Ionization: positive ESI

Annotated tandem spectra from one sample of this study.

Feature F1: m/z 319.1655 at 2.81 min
104.0708 [49] = C4H10NO2+
108.0800 [19] = C7H10N+
124.0753 [18] = C7H10NO+
134.0582 [23]
136.0762 [21] = C8H10NO+
148.0745 [100] = C9H10NO+
166.0862 [63] = C9H12NO2+
176.0703 [22] = C10H10NO2+
301.1518 [18]
303.1695 [25]
Call: C17H23N2O4+; most likely C17H22N2O4 as [M+H]+. No structure assigned. (p = 0.82).
Chance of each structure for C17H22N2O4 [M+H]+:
- CCc1c(Cc2[nH]c(C(=O)O)c(C)c2CC)[nH]c(C(=O)O)c1C (0.20)
- other (0.80)

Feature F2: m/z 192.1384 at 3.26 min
91.0529 [3]
92.0563 [1]
100.0748 [4] = C5H10NO+ (piece *C(=O)N(CC)CC)
101.0773 [2]
119.0489 [34] = C8H7O+ (piece *C(=O)c1cccc(C)c1)
120.0570 [3]
132.8900 [2]
169.9506 [2]
192.1392 [100] = C12H18NO+ precursor
Call: [M+H]+ of C12H17NO: DEET, CCN(CC)C(=O)c1cccc(C)c1. (p = 0.91).
Chance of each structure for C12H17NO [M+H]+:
- DEET, CCN(CC)C(=O)c1cccc(C)c1 (0.91)
- other (0.09)

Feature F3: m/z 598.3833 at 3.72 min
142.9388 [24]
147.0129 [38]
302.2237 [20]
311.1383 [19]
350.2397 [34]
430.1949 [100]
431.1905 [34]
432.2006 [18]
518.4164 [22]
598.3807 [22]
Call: Unassigned.

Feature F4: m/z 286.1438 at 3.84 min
112.0761 [2] = C6H10NO+ (piece *C(=O)N1CCCCC1)
115.0540 [2] = C9H7+
135.0439 [6] = C8H7O2+
143.0481 [2] = C10H7O+
159.0431 [2] = C10H7O2+
173.0587 [3] = C11H9O2+ (piece *C=CC=Cc1ccc2c(c1)OCO2)
185.0929 [1]
201.0551 [29] = C12H9O3+ (piece *C(=O)C=CC=Cc1ccc2c(c1)OCO2)
202.0566 [3]
286.1435 [100] = C17H20NO3+ precursor
Call: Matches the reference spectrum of Piperine. Formula C17H19NO3, ion [M+H]+, structure O=C(C=CC=Cc1ccc2c(c1)OCO2)N1CCCCC1.

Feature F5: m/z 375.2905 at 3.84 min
95.0874 [21]
133.0957 [14]
157.0974 [13]
161.1312 [26] = C12H17+
173.1299 [12]
201.1677 [13]
339.2731 [24]
340.2755 [24] = C24H36O+•
357.2807 [100] = C24H37O2+ (loss of H2O)
358.2846 [43]
Call: The ion is C24H39O3+. (p = 0.99)

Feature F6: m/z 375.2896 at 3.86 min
107.0835 [6]
147.1192 [10]
161.1282 [11]
209.1487 [7]
235.1653 [7]
247.1667 [8]
309.2562 [8] = C23H33+ (loss of CH6O3)
339.2651 [19]
357.2801 [100] = C24H37O2+ (loss of H2O)
358.2773 [29]
Call: The ion is C24H39O3+. (p = 1.00)

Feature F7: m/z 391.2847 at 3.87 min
145.1017 [13] = C11H13+
149.1328 [8] = C11H17+
309.2574 [57] = C23H33+ (loss of CH6O4)
310.2611 [15]
337.2527 [25] = C24H33O+ (loss of 3 H2O)
355.2617 [100] = C24H35O2+ (loss of 2 H2O)
356.2664 [24]
373.2735 [83] = C24H37O3+ (loss of H2O)
374.2749 [24]
391.2861 [18] = C24H39O4+ precursor
Call: [M+H]+ of C24H38O4. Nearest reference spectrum 12-Ketolithocholic acid, CC(CCC(=O)O)C1CCC2C3CCC4CC(O)CCC4(C)C3CC(=O)C12C; the fit is partial, so an isomer is as likely.

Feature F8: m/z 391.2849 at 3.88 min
145.1011 [14] = C11H13+
199.1491 [7] = C15H19+
309.2578 [61] = C23H33+ (loss of CH6O4)
310.2608 [15]
337.2530 [19] = C24H33O+ (loss of 3 H2O)
355.2639 [100] = C24H35O2+ (loss of 2 H2O)
356.2666 [24]
373.2747 [65] = C24H37O3+ (loss of H2O)
374.2751 [15]
391.2857 [7] = C24H39O4+ precursor
Call: 12-Ketolithocholic acid, C24H38O4, [M+H]+, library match (level 2). SMILES CC(CCC(=O)O)C1CCC2C3CCC4CC(O)CCC4(C)C3CC(=O)C12C A positional isomer or stereoisomer could give the same spectrum.

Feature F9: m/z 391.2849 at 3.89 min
145.0999 [13] = C11H13+
201.1615 [9]
309.2576 [79] = C23H33+ (loss of CH6O4)
310.2620 [21]
337.2513 [26] = C24H33O+ (loss of 3 H2O)
355.2643 [100] = C24H35O2+ (loss of 2 H2O)
356.2672 [29]
373.2731 [77] = C24H37O3+ (loss of H2O)
374.2796 [19] = C24H38O3+•
391.2849 [8] = C24H39O4+ precursor
Call: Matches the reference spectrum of 12-Ketolithocholic acid. Formula C24H38O4, ion [M+H]+, structure CC(CCC(=O)O)C1CCC2C3CCC4CC(O)CCC4(C)C3CC(=O)C12C.

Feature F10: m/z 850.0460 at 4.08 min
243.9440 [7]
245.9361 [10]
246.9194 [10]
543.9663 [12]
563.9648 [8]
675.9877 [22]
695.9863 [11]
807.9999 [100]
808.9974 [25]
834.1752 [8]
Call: No confident match or formula.

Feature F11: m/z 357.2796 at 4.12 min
93.0693 [13] = C7H9+
95.0861 [14] = C7H11+
133.1004 [17] = C10H13+
135.1177 [15] = C10H15+
147.1161 [18] = C11H15+
161.1321 [18] = C12H17+
175.1470 [19] = C13H19+
261.1856 [13] = C17H25O2+ (loss of C7H12)
275.2019 [14] = C18H27O2+ (loss of C6H10)
357.2789 [100] = C24H37O2+ precursor
Call: The ion is C24H37O2+. (p = 0.99)

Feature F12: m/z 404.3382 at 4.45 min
104.0711 [33] = C4H10NO2+
111.1177 [3]
122.0817 [29] = C4H12NO3+
211.9217 [3]
368.3148 [21] = C22H42NO3+ (loss of 2 H2O)
369.3207 [3]
386.3271 [100] = C22H44NO4+ (loss of H2O)
387.3282 [12]
388.3341 [3]
404.3388 [8] = C22H46NO5+ precursor
Call: C22H46NO5+; most likely C22H45NO5 as [M+H]+. No structure assigned. (p = 0.93)

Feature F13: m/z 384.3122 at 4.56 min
86.0599 [5] = C4H8NO+
104.0698 [66] = C4H10NO2+
105.0744 [2]
121.1019 [3] = C9H13+
122.0798 [9]
366.3008 [15] = C22H40NO3+ (loss of H2O)
367.2852 [3] = C22H39O4+ (loss of NH3)
367.3065 [4]
368.3174 [9]
384.3110 [100] = C22H42NO4+ precursor
Call: The ion is C22H42NO4+. (p = 1.00)

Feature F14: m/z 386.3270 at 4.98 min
86.0588 [5]
97.1021 [1]
104.0698 [56] = C4H10NO2+
105.0714 [3]
122.0814 [10] = C4H12NO3+
367.3311 [2]
368.3163 [10] = C22H42NO3+ (loss of H2O)
369.3188 [5]
386.3268 [100] = C22H44NO4+ precursor
Call: The ion is C22H44NO4+. (p = 1.00)

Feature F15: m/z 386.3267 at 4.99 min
86.0583 [3]
95.0815 [1]
104.0703 [38] = C4H10NO2+
122.0802 [7] = C4H12NO3+
145.0539 [1]
265.2531 [2] = C18H33O+
341.1266 [1]
368.3164 [8] = C22H42NO3+ (loss of H2O)
369.3087 [4]
386.3255 [100] = C22H44NO4+ precursor
Call: The ion is C22H44NO4+. Class: Fatty Acyls. (p = 1.00)

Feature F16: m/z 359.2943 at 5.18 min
93.0699 [13] = C7H9+
95.0848 [14] = C7H11+
135.1174 [17] = C10H15+
149.1330 [29] = C11H17+
163.1471 [13] = C12H19+
195.1382 [14] = C12H19O2+
209.1516 [15]
323.2755 [12]
341.2870 [11]
359.2951 [100] = C24H39O2+ precursor
Call: The ion is C24H39O2+. Class: Steroids and steroid derivatives. Possibly formed in the source. (p = 1.00)

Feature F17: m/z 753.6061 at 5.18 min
95.0860 [15] = C7H11+
135.1166 [18] = C10H15+
149.1324 [15] = C11H17+
163.1483 [14] = C12H19+
195.1371 [10] = C12H19O2+
209.1546 [8] = C13H21O2+
263.1992 [8] = C17H27O2+
341.2871 [11]
359.2947 [100] = C24H39O2+
360.2949 [28]
Call: The ion is C48H81O6+. (p = 1.00)

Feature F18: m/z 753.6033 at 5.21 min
81.0702 [17] = C6H9+
95.0855 [10] = C7H11+
135.1169 [19] = C10H15+
149.1321 [19] = C11H17+
163.1477 [14] = C12H19+
195.1396 [16]
341.2831 [18] = C24H37O+
342.2862 [10]
359.2952 [100] = C24H39O2+
360.2994 [22]
Call: The ion is C48H81O6+. (p = 1.00)

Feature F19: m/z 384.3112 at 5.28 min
86.0580 [7]
104.0708 [100] = C4H10NO2+
105.0737 [10]
122.0812 [90] = C4H12NO3+
123.0822 [6]
263.2359 [5] = C18H31O+
366.3008 [79] = C22H40NO3+ (loss of H2O)
366.3555 [5]
367.3051 [17]
384.3102 [91] = C22H42NO4+ precursor
Call: The ion is C22H42NO4+. (p = 0.97)

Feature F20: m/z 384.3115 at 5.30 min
86.0609 [6] = C4H8NO+
104.0713 [38] = C4H10NO2+
122.0812 [37] = C4H12NO3+
123.0389 [1]
149.1300 [2]
301.0936 [1]
366.2995 [53] = C22H40NO3+ (loss of H2O)
367.3040 [11]
368.3086 [2]
384.3106 [100] = C22H42NO4+ precursor
Call: The ion is C22H42NO4+. Class: Fatty Acyls. (p = 0.97)

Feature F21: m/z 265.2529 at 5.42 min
81.0702 [23] = C6H9+
83.0855 [28] = C6H11+
95.0858 [19] = C7H11+
97.1002 [16] = C7H13+
109.1001 [19] = C8H13+
121.1013 [20] = C9H13+
135.1165 [18] = C10H15+
149.1301 [16]
247.2429 [41] = C18H31+ (loss of H2O)
265.2531 [100] = C18H33O+ precursor
Call: The ion is C18H33O+. (p = 1.00)

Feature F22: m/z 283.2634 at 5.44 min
97.1011 [25] = C7H13+
135.1166 [22] = C10H15+
139.1115 [21] = C9H15O+
163.1479 [27]
167.1430 [27] = C11H19O+
177.1645 [22]
181.1589 [23] = C12H21O+
191.1788 [21]
247.2424 [100] = C18H31+ (loss of 2 H2O)
265.2532 [89] = C18H33O+ (loss of H2O)
Call: The ion is C18H35O2+. (p = 1.00)

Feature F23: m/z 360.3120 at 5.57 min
95.0853 [7] = C7H11+
104.0710 [74] = C4H10NO2+
122.0807 [73] = C4H12NO3+
240.2462 [5]
256.2623 [5] = C16H34NO+
305.0307 [5]
342.3003 [83] = C20H40NO3+ (loss of H2O)
343.3051 [20]
358.3647 [5]
360.3098 [100] = C20H42NO4+ precursor
Call: C20H42NO4+; most likely C20H41NO4 as [M+H]+. No structure assigned. (p = 0.96).
Chance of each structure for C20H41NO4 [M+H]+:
- [2-amino-3-hydroxy-2-(hydroxymethyl)propyl] hexadecanoate, CCCCCCCCCCCCCCCC(=O)OCC(N)(CO)CO (0.43)
- [bis(2-hydroxyethyl)amino] hexadecanoate, CCCCCCCCCCCCCCCC(=O)ON(CCO)CCO (0.27)
- other (0.30)

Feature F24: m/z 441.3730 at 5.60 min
95.0844 [19] = C7H11+
161.1318 [15] = C12H17+
203.1785 [27] = C15H23+
207.1727 [17] = C14H23O+
215.1800 [20] = C16H23+
221.1894 [19] = C15H25O+
247.2045 [20] = C17H27O+
423.3639 [85] = C30H47O+ (loss of H2O)
424.3669 [27]
441.3739 [100] = C30H49O2+ precursor
Call: The ion is C30H49O2+. (p = 1.00)

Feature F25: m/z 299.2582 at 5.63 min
97.1009 [7] = C7H13+
123.1161 [6] = C9H15+
141.1270 [25] = C9H17O+
235.2420 [5] = C17H31+ (loss of CH2O2 + H2O)
245.2264 [15] = C18H29+ (loss of 3 H2O)
253.2530 [30] = C17H33O+ (loss of CH2O2)
254.2576 [5]
263.2373 [21] = C18H31O+ (loss of 2 H2O)
281.2475 [25] = C18H33O2+ (loss of H2O)
299.2581 [100] = C18H35O3+ precursor
Call: The ion is C18H35O3+. (p = 1.00)

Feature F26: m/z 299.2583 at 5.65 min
81.0701 [23] = C6H9+
83.0857 [21] = C6H11+
97.1011 [25] = C7H13+
123.1165 [18] = C9H15+
141.1275 [81] = C9H17O+
245.2269 [34] = C18H29+ (loss of 3 H2O)
253.2522 [74] = C17H33O+ (loss of CH2O2)
263.2369 [36] = C18H31O+ (loss of 2 H2O)
281.2471 [35] = C18H33O2+ (loss of H2O)
299.2577 [100] = C18H35O3+ precursor
Call: The ion is C18H35O3+. (p = 1.00)

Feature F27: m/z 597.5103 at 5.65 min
81.0697 [5] = C6H9+
95.0854 [6] = C7H11+
97.1014 [6] = C7H13+
111.1164 [5] = C8H15+
123.1175 [6] = C9H15+
141.1273 [23] = C9H17O+
253.2553 [7]
281.2497 [7]
299.2589 [100] = C18H35O3+
300.2613 [17]
Call: The ion is C36H69O6+. (p = 1.00)

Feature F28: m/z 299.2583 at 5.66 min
81.0698 [19] = C6H9+
83.0854 [18] = C6H11+
97.1012 [18] = C7H13+
123.1154 [20]
141.1268 [58] = C9H17O+
245.2260 [31] = C18H29+ (loss of 3 H2O)
253.2533 [71] = C17H33O+ (loss of CH2O2)
263.2369 [35] = C18H31O+ (loss of 2 H2O)
281.2476 [31] = C18H33O2+ (loss of H2O)
299.2576 [100] = C18H35O3+ precursor
Call: The ion is C18H35O3+. Class: Fatty Acyls. (p = 1.00)

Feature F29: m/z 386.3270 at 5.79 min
85.0641 [2]
86.0612 [9]
93.0696 [5] = C7H9+
95.0834 [2]
104.0700 [84] = C4H10NO2+
122.0808 [100] = C4H12NO3+
368.3160 [80] = C22H42NO3+ (loss of H2O)
369.3209 [23]
370.3181 [4]
386.3284 [92] = C22H44NO4+ precursor
Call: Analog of FA 18:1 amide of threonine; mass difference +2.0157, +H2. 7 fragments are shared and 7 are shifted. Ion C22H44NO4+, neutral C22H43NO4. The formula is firmer than the structure.

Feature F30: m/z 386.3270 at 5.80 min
86.0590 [3] = C4H8NO+
97.0975 [2]
104.0701 [39] = C4H10NO2+
122.0805 [42] = C4H12NO3+
123.0831 [3]
265.2536 [2]
368.3166 [70] = C22H42NO3+ (loss of H2O)
369.3187 [16]
370.3269 [3]
386.3273 [100] = C22H44NO4+ precursor
Call: The ion is C22H44NO4+. Class: Fatty Acyls. (p = 1.00)
